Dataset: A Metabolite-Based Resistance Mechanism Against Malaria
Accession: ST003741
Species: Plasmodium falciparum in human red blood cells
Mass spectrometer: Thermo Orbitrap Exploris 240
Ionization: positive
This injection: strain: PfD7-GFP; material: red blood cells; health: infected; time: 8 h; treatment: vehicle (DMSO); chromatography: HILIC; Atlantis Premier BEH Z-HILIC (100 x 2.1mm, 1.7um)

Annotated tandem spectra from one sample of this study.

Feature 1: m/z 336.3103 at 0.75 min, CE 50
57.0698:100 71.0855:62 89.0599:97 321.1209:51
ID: Ion formula C18H42NO4+; adduct and structure open. This ion alone may not settle the call. Estimated probability 0.98.
Peak formulas, by exact mass: 57.0698: C4H9+; 71.0855: C5H11+

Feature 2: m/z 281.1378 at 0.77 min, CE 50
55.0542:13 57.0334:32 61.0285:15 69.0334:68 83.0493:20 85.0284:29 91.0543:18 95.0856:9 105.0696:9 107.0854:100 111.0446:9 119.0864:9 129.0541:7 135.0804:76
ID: Ion formula C15H21O5+; adduct and structure open. Estimated probability 1.00.
Candidates for C15H22O6 [M+H-H2O]+, with the chance of each: 0.27 Cc1ccc(C2OC(CO)C(O)C(C(O)CO)O2)cc1C; 0.09 Cc1ccc(C2OCC(O)C(C(O)C(O)CO)O2)cc1C; 0.07 Cc1ccc(C2OCC(O)C(C(O)C(O)CO)O2)c(C)c1; 0.57 not listed
Peak formulas, by exact mass: 55.0542: C4H7+; 57.0334: C3H5O+; 61.0285: C2H5O2+; 69.0334: C4H5O+; 83.0493: C5H7O+; 85.0284: C4H5O2+; 91.0543: C7H7+; 95.0856: C7H11+; 105.0696: C8H9+; 107.0854: C8H11+; 111.0446: C6H7O2+; 119.0864: C9H11+; 129.0541: C6H9O3+; 135.0804: C9H11O+

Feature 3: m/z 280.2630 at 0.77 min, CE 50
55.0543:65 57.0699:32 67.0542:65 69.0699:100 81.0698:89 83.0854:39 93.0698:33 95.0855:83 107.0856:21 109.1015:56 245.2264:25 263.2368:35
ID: Ion formula C18H34NO+; adduct and structure open. Likely class: Fatty Acyls. Estimated probability 1.00.
Peak formulas, by exact mass: 55.0543: C4H7+; 57.0699: C4H9+; 67.0542: C5H7+; 69.0699: C5H9+; 81.0698: C6H9+; 83.0854: C6H11+; 93.0698: C7H9+; 95.0855: C7H11+; 107.0856: C8H11+; 109.1015: C8H13+; 245.2264: C18H29+; 263.2368: C18H31O+

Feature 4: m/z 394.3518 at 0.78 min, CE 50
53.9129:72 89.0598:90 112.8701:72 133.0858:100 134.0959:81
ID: Ion formula C21H48NO5+; adduct and structure open. This ion alone may not settle the call. Estimated probability 0.97.

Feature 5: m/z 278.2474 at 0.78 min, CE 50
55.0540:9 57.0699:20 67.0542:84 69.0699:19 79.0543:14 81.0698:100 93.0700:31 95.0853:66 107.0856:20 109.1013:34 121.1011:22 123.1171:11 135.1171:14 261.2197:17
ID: Ion formula C18H32NO+; adduct and structure open. Estimated probability 0.98.
Peak formulas, by exact mass: 55.0540: C4H7+; 57.0699: C4H9+; 67.0542: C5H7+; 69.0699: C5H9+; 79.0543: C6H7+; 81.0698: C6H9+; 93.0700: C7H9+; 95.0853: C7H11+; 107.0856: C8H11+; 109.1013: C8H13+; 121.1011: C9H13+; 123.1171: C9H15+; 135.1171: C10H15+

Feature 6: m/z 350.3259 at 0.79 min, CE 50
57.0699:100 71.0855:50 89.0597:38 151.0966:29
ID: Ion C19H44NO4+, likely [M+NH4]+ of C19H40O4; structure open. Likely class: Organooxygen compounds. Estimated probability 0.96.
Candidates for C19H40O4 [M+NH4]+, with the chance of each: 0.46 2-[2-(2-tridecoxyethoxy)ethoxy]ethanol, CCCCCCCCCCCCCOCCOCCOCCO; 0.07 2-[2-[2-(11-methyldodecoxy)ethoxy]ethoxy]ethanol, CC(C)CCCCCCCCCCOCCOCCOCCO; 0.47 not listed
Peak formulas, by exact mass: 57.0699: C4H9+; 71.0855: C5H11+; 151.0966: C6H15O4+

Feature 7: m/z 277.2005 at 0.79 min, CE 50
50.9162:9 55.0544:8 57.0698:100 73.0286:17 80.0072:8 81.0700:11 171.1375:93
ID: Ion C14H29O5+, likely [M+H]+ of C14H28O5; structure open. Likely class: Fatty Acyls. Estimated probability 0.96.
Peak formulas, by exact mass: 55.0544: C4H7+; 57.0698: C4H9+; 73.0286: C3H5O2+; 81.0700: C6H9+; 171.1375: C10H19O2+

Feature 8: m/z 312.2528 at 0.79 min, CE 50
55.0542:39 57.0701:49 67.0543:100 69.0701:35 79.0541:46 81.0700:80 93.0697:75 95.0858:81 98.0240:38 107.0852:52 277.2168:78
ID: Ion formula C18H34NO3+; adduct and structure open. Estimated probability 1.00.
Peak formulas, by exact mass: 55.0542: C4H7+; 57.0701: C4H9+; 67.0543: C5H7+; 69.0701: C5H9+; 79.0541: C6H7+; 81.0700: C6H9+; 93.0697: C7H9+; 95.0858: C7H11+; 107.0852: C8H11+; 277.2168: C18H29O2+

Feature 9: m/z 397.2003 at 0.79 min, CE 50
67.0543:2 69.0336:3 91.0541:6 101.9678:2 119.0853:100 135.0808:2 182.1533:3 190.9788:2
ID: Ion formula C24H29O5+; adduct and structure open. Estimated probability 0.96.
Candidates for C24H30O6 [M+H-H2O]+, with the chance of each: 0.21 Dimethyldibenzylidene sorbitol, Cc1ccc(C2OC3COC(c4ccc(C)c(C)c4)OC3C(C(O)CO)O2)cc1C; 0.07 Cc1ccc(C)c(C2OC3COC(c4cc(C)ccc4C)OC3C(C(O)CO)O2)c1; 0.72 not listed
Peak formulas, by exact mass: 91.0541: C7H7+; 119.0853: C9H11+

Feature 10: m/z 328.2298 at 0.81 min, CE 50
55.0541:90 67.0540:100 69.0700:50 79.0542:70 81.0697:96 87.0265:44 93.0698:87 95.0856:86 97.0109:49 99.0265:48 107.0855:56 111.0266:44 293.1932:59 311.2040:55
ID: Ion formula C18H34NO2S+; adduct and structure open. Estimated probability 0.97.
Peak formulas, by exact mass: 55.0541: C4H7+; 67.0540: C5H7+; 69.0700: C5H9+; 79.0542: C6H7+; 81.0697: C6H9+; 87.0265: C4H7S+; 93.0698: C7H9+; 95.0856: C7H11+; 97.0109: C5H5S+; 99.0265: C5H7S+; 107.0855: C8H11+; 111.0266: C6H7S+; 293.1932: C18H29OS+; 311.2040: C18H31O2S+

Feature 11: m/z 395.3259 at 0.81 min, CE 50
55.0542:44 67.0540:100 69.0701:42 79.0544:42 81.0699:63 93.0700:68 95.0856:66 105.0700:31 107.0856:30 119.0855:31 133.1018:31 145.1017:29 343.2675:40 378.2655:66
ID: Ion formula C23H43N2O3+; adduct and structure open. Estimated probability 0.99.
Peak formulas, by exact mass: 55.0542: C4H7+; 67.0540: C5H7+; 69.0701: C5H9+; 79.0544: C6H7+; 81.0699: C6H9+; 93.0700: C7H9+; 95.0856: C7H11+; 105.0700: C8H9+; 107.0856: C8H11+; 119.0855: C9H11+; 133.1018: C10H13+; 145.1017: C11H13+

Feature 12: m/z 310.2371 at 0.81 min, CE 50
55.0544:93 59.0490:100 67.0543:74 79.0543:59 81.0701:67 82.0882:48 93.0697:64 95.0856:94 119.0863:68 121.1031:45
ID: Ion formula C18H32NO3+; adduct and structure open. Estimated probability 0.99.
Candidates for C18H28O3 [M+NH4]+, with the chance of each: 0.30 C=C1CCC2C(C)(C(=O)OC)CCCC2(C)C1CCC=O; 0.70 not listed
Peak formulas, by exact mass: 55.0544: C4H7+; 59.0490: C3H7O+; 67.0543: C5H7+; 79.0543: C6H7+; 81.0701: C6H9+; 93.0697: C7H9+; 95.0856: C7H11+; 119.0863: C9H11+

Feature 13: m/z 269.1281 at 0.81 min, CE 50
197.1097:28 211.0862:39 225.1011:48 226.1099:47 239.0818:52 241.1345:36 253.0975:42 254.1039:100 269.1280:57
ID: Ion C16H17N2O2+, likely [M+H]+ of C16H16N2O2; structure open. Estimated probability 0.93.
Candidates for C16H16N2O2 [M+H]+, with the chance of each: 0.24 C=C1C=C(C)c2cc3c(C)cc(O)nc3c(O)c2N1C; 0.09 CC1=C(C)CC2=C(C1)C(=O)c1nc(C)c(C)nc1C2=O; 0.03 CC1(C)C(=O)Nc2cc3c4c([nH]c3cc21)C(=O)CCC4 (in silico); 0.64 not listed
Peak formulas, by exact mass: 211.0862: C13H11N2O+; 225.1011: C14H13N2O+; 226.1099: C14H14N2O+•; 239.0818: C14H11N2O2+; 253.0975: C15H13N2O2+; 254.1039: C15H14N2O2+•; 269.1280: precursor

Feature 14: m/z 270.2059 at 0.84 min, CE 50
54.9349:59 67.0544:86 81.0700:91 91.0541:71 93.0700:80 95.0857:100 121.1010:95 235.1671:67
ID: Ion formula C15H28NO3+; adduct and structure open. Estimated probability 0.99.
Peak formulas, by exact mass: 67.0544: C5H7+; 81.0700: C6H9+; 91.0541: C7H7+; 93.0700: C7H9+; 95.0857: C7H11+; 121.1010: C9H13+

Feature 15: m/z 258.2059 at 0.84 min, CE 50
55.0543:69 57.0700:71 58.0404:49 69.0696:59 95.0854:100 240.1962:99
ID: Ion formula C14H28NO3+; adduct and structure open. Estimated probability 0.97.
Peak formulas, by exact mass: 55.0543: C4H7+; 57.0700: C4H9+; 69.0696: C5H9+; 95.0854: C7H11+; 240.1962: C14H26NO2+

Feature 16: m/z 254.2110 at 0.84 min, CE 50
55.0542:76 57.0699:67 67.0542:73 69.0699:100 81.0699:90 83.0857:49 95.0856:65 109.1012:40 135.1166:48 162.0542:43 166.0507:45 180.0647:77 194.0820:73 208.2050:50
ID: Ion formula C15H28NO2+; adduct and structure open. Estimated probability 0.99.
Peak formulas, by exact mass: 55.0542: C4H7+; 57.0699: C4H9+; 67.0542: C5H7+; 69.0699: C5H9+; 81.0699: C6H9+; 83.0857: C6H11+; 95.0856: C7H11+; 109.1012: C8H13+; 135.1166: C10H15+; 208.2050: C14H26N+

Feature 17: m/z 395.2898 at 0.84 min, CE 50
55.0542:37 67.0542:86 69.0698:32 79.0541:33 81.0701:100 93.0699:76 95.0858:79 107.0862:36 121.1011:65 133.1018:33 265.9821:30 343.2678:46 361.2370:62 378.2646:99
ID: Ion formula C22H39N2O4+; adduct and structure open. Estimated probability 0.97.
Peak formulas, by exact mass: 55.0542: C4H7+; 67.0542: C5H7+; 69.0698: C5H9+; 79.0541: C6H7+; 81.0701: C6H9+; 93.0699: C7H9+; 95.0858: C7H11+; 107.0862: C8H11+; 121.1011: C9H13+; 133.1018: C10H13+; 378.2646: C22H36NO4+

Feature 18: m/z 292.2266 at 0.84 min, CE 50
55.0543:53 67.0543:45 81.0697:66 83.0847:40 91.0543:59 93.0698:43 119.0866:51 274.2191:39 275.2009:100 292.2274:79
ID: Ion formula C18H30NO2+; adduct and structure open. Estimated probability 0.96.
Peak formulas, by exact mass: 55.0543: C4H7+; 67.0543: C5H7+; 81.0697: C6H9+; 83.0847: C6H11+; 91.0543: C7H7+; 93.0698: C7H9+; 275.2009: C18H27O2+; 292.2274: precursor

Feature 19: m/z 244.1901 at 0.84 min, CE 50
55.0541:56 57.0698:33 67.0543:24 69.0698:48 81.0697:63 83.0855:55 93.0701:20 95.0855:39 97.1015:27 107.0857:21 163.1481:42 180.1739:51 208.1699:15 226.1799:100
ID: Ion C13H26NO3+, likely [M+H]+ of C13H25NO3; structure open. Likely class: Fatty Acyls. Estimated probability 0.96.
Peak formulas, by exact mass: 55.0541: C4H7+; 57.0698: C4H9+; 67.0543: C5H7+; 69.0698: C5H9+; 81.0697: C6H9+; 83.0855: C6H11+; 93.0701: C7H9+; 95.0855: C7H11+; 97.1015: C7H13+; 107.0857: C8H11+; 163.1481: C12H19+; 180.1739: C12H22N+; 208.1699: C13H22NO+; 226.1799: C13H24NO2+

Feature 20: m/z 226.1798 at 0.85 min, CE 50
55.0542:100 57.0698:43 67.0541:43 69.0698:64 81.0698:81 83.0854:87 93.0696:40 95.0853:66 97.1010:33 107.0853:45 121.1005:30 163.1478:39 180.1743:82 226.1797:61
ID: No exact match. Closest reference: FA 13:1;O2 ([M+H-H2O]+ 227.1642), shifted by -0.9840 (+HN -O). That gives C13H24NO2+. Probably O replaced by NH (such as acid to amide); the site is not known. The scaffold is a hypothesis. Possibly an in-source product of 19.
Peak formulas, by exact mass: 55.0542: C4H7+; 57.0698: C4H9+; 67.0541: C5H7+; 69.0698: C5H9+; 81.0698: C6H9+; 83.0854: C6H11+; 93.0696: C7H9+; 95.0853: C7H11+; 97.1010: C7H13+; 107.0853: C8H11+; 121.1005: C9H13+; 163.1478: C12H19+; 180.1743: C12H22N+; 226.1797: precursor

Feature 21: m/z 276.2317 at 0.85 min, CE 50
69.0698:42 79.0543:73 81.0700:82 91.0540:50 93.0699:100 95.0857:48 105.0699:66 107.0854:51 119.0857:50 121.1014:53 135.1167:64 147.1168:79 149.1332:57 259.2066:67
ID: Ion formula C18H30NO+; adduct and structure open. Estimated probability 0.97.
Peak formulas, by exact mass: 69.0698: C5H9+; 79.0543: C6H7+; 81.0700: C6H9+; 91.0540: C7H7+; 93.0699: C7H9+; 95.0857: C7H11+; 105.0699: C8H9+; 107.0854: C8H11+; 119.0857: C9H11+; 121.1014: C9H13+; 135.1167: C10H15+; 147.1168: C11H15+; 149.1332: C11H17+

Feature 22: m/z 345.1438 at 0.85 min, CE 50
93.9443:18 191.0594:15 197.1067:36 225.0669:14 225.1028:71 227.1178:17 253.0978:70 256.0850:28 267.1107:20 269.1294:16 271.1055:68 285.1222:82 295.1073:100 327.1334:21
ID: Ion C18H21N2O5+, likely [M+H]+ of C18H20N2O5; structure open. Estimated probability 0.97.
Peak formulas, by exact mass: 197.1067: C13H13N2+; 225.1028: C14H13N2O+; 227.1178: C14H15N2O+; 253.0978: C15H13N2O2+; 256.0850: C14H12N2O3+•; 267.1107: C13H17NO5+•; 285.1222: C16H17N2O3+; 295.1073: C17H15N2O3+; 327.1334: C18H19N2O4+

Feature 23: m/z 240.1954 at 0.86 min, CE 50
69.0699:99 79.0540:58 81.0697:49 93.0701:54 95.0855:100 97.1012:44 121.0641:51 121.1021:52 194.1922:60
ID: Ion formula C14H26NO2+; adduct and structure open. Estimated probability 0.95.
Peak formulas, by exact mass: 69.0699: C5H9+; 79.0540: C6H7+; 81.0697: C6H9+; 93.0701: C7H9+; 95.0855: C7H11+; 97.1012: C7H13+; 121.0641: C8H9O+

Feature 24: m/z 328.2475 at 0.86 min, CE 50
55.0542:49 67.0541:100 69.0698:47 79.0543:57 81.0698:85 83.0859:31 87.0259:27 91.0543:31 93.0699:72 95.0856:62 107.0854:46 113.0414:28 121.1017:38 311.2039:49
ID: Ion formula C18H34NO4+; adduct and structure open. Estimated probability 0.97.
Peak formulas, by exact mass: 55.0542: C4H7+; 67.0541: C5H7+; 69.0698: C5H9+; 79.0543: C6H7+; 81.0698: C6H9+; 83.0859: C6H11+; 91.0543: C7H7+; 93.0699: C7H9+; 95.0856: C7H11+; 107.0854: C8H11+; 121.1017: C9H13+

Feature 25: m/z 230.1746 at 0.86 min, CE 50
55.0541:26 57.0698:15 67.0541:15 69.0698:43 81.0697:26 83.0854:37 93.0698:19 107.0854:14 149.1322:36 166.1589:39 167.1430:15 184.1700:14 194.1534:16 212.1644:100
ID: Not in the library, but it fragments like Dodecanedioic acid (O=C(O)CCCCCCCCCCC(=O)O) offset by -0.9840 = +HN -O. Formula C12H23NO3, [M+H]+. Reads as O replaced by NH (such as acid to amide). The link is tentative.
Peak formulas, by exact mass: 55.0541: C4H7+; 57.0698: C4H9+; 67.0541: C5H7+; 69.0698: C5H9+; 81.0697: C6H9+; 83.0854: C6H11+; 93.0698: C7H9+; 107.0854: C8H11+; 149.1322: C11H17+; 166.1589: C11H20N+; 167.1430: C11H19O+; 184.1700: C11H22NO+; 194.1534: C12H20NO+; 212.1644: C12H22NO2+

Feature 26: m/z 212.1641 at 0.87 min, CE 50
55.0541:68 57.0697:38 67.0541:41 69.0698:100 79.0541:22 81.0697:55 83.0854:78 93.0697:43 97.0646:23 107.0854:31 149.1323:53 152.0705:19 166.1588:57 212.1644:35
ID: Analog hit: Dodecanedioic acid | O=C(O)CCCCCCCCCCC(=O)O | [M+H-H2O]+ | delta -0.9840 | +HN -O. That gives C12H22NO2+. Probably O replaced by NH (such as acid to amide); the site is not known. The scaffold is a hypothesis. May be an in-source fragment of 25.
Peak formulas, by exact mass: 55.0541: C4H7+; 57.0697: C4H9+; 67.0541: C5H7+; 69.0698: C5H9+; 79.0541: C6H7+; 81.0697: C6H9+; 83.0854: C6H11+; 93.0697: C7H9+; 97.0646: C6H9O+; 107.0854: C8H11+; 149.1323: C11H17+; 166.1588: C11H20N+; 212.1644: precursor

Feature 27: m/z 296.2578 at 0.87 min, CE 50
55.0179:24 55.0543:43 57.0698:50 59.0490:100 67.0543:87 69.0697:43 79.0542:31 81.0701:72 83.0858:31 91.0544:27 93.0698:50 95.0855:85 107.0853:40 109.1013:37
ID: Ion formula C18H34NO2+; adduct and structure open. Likely class: Prenol lipids. Estimated probability 1.00.
Peak formulas, by exact mass: 55.0179: C3H3O+; 55.0543: C4H7+; 57.0698: C4H9+; 59.0490: C3H7O+; 67.0543: C5H7+; 69.0697: C5H9+; 79.0542: C6H7+; 81.0701: C6H9+; 83.0858: C6H11+; 91.0544: C7H7+; 93.0698: C7H9+; 95.0855: C7H11+; 107.0853: C8H11+; 109.1013: C8H13+

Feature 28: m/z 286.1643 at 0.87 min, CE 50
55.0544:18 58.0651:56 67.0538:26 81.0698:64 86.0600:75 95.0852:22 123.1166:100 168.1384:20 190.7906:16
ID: Ion formula C14H24NO5+; adduct and structure open. Estimated probability 0.96.
Peak formulas, by exact mass: 55.0544: C4H7+; 58.0651: C3H8N+; 67.0538: C5H7+; 81.0698: C6H9+; 86.0600: C4H8NO+; 95.0852: C7H11+; 123.1166: C9H15+; 168.1384: C10H18NO+

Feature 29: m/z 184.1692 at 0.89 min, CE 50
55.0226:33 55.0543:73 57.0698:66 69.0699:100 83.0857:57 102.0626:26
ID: Ion formula C11H22NO+; adduct and structure open. Estimated probability 1.00.
Peak formulas, by exact mass: 55.0543: C4H7+; 57.0698: C4H9+; 69.0699: C5H9+; 83.0857: C6H11+

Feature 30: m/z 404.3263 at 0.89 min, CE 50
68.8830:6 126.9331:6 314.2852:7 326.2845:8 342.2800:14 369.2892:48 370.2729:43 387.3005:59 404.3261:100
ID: Ion formula C24H42N3O2+; adduct and structure open. Estimated probability 0.96.
Peak formulas, by exact mass: 326.2845: C23H36N+; 369.2892: C24H37N2O+; 387.3005: C24H39N2O2+; 404.3261: precursor
